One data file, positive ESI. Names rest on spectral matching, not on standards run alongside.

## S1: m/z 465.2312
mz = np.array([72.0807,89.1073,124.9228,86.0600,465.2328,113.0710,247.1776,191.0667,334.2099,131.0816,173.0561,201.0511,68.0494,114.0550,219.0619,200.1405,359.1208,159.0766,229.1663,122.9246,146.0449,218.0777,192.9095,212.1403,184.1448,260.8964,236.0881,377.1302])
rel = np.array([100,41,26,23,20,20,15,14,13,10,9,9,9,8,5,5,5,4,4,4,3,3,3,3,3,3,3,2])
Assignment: Fragments: 89.1073 C4H13N2+, 86.0600 C4H8NO+, 72.0807 C4H10N+. Ion C17H33N6O9+, likely [M+H]+ of C17H32N6O9; structure open. Class: Carboxylic acids and derivatives. Estimated probability 0.96. RT 0.7 min.
Candidates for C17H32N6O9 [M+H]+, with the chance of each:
  NCCCCNC(=O)C(CCCN(O)C=O)NC(=O)C(CO)NC(=O)C(N)C(O)C(=O)O (in silico) (17%)
  other (83%)

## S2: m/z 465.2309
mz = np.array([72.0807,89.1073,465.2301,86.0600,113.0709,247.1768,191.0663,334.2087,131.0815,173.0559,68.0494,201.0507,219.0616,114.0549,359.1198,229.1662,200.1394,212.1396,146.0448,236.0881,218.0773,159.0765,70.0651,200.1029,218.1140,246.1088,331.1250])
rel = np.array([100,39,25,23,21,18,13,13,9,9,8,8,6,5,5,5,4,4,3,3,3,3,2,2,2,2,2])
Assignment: Fragments: 89.1073 C4H13N2+, 86.0600 C4H8NO+, 72.0807 C4H10N+. Ion C17H33N6O9+, likely [M+H]+ of C17H32N6O9; structure open. Class: Carboxylic acids and derivatives. Estimated probability 0.96. RT 0.8 min.
Candidates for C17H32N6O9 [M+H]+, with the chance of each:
  NCCCCNC(=O)C(CCCN(O)C=O)NC(=O)C(CO)NC(=O)C(N)C(O)C(=O)O (in silico) (17%)
  other (83%)

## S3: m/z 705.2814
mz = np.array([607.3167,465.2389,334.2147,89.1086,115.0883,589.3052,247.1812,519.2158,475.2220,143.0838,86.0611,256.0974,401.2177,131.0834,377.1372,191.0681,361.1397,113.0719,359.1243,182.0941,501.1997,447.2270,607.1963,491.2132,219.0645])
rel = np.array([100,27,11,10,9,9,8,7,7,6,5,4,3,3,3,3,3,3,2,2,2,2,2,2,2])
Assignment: No annotation. RT 0.8 min.

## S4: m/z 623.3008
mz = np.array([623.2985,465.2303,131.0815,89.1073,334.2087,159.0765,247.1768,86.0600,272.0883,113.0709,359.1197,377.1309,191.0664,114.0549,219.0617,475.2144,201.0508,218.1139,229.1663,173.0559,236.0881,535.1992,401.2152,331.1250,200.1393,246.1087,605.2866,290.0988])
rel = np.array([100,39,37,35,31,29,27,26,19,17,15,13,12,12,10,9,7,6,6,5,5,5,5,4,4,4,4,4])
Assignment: Main product ions: 465.2303 C17H33N6O9+, 131.0815 C5H11N2O2+, 89.1073 C4H13N2+. Ion C23H43N8O12+, likely [M+H]+ of C23H42N8O12; structure open. Class: Carboxylic acids and derivatives. Estimated probability 0.99. RT 0.8 min.
Candidates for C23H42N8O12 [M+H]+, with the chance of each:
  Malleobactin X, NCCCCNC(=O)C(CCCN(O)C=O)NC(=O)C(CO)NC(=O)C(NC(=O)C(N)CCCN(O)C=O)C(O)C(=O)O (18%)
  Malleobactin B, NCCCCNC(=O)C(CCCN(O)C=O)NC(=O)C(CO)NC(=O)C(NC(=O)C(CCCNO)NC=O)C(O)C(=O)O (15%)
  other (67%)

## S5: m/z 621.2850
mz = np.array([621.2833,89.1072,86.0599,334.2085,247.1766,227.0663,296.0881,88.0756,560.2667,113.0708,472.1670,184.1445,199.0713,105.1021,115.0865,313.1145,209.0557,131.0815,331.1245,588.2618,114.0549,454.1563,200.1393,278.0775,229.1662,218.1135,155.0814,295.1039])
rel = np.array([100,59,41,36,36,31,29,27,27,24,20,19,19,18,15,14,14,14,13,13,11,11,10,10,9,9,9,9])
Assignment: Ion C23H41N8O12+, likely [M+H]+ of C23H40N8O12; structure open. Estimated probability 0.95. RT 0.9 min.

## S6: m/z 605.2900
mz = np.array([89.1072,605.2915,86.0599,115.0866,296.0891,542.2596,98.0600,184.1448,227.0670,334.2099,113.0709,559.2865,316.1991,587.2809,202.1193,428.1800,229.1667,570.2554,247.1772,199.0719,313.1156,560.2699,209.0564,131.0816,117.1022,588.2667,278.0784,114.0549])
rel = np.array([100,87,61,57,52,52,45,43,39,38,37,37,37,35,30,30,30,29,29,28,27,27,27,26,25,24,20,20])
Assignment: Ion formula C23H41N8O11+; adduct and structure open. This ion alone may not settle the call. Estimated probability 0.94. RT 0.9 min.

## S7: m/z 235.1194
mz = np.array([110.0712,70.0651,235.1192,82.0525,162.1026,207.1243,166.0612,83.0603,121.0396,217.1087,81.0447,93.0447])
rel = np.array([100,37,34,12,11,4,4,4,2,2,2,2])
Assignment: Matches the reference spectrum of Cyclo(his-pro). Formula C11H14N4O2, ion [M+H]+, structure O=C1NC(Cc2cnc[nH]2)C(=O)N2CCCC12. Belongs to Organic acids and derivatives > Carboxylic acids and derivatives. RT 0.9 min.

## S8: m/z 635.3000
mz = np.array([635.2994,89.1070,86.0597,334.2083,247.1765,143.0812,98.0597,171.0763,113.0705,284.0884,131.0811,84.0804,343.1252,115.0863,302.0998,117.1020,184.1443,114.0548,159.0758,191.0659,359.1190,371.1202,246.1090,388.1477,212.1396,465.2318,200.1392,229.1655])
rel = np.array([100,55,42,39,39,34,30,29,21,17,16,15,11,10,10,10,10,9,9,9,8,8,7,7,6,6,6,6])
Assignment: Ion C24H43N8O12+, likely [M+H]+ of C24H42N8O12; structure open. Estimated probability 0.92. RT 0.9 min.
Candidates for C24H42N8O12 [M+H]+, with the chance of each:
  NCCCCNC(=O)C(CCCN(O)C=O)NC(=O)C(CO)NC(=O)C(NC(=O)C(CCCNC=O)NC=O)C(O)C(=O)O (in silico) (16%)
  other (84%)

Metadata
Species: Burkholderia
Acquired on: Orbitrap ID-X
Run details: extract: XAD resin; method: Orbitrap ID-X LC-MS/MS
Data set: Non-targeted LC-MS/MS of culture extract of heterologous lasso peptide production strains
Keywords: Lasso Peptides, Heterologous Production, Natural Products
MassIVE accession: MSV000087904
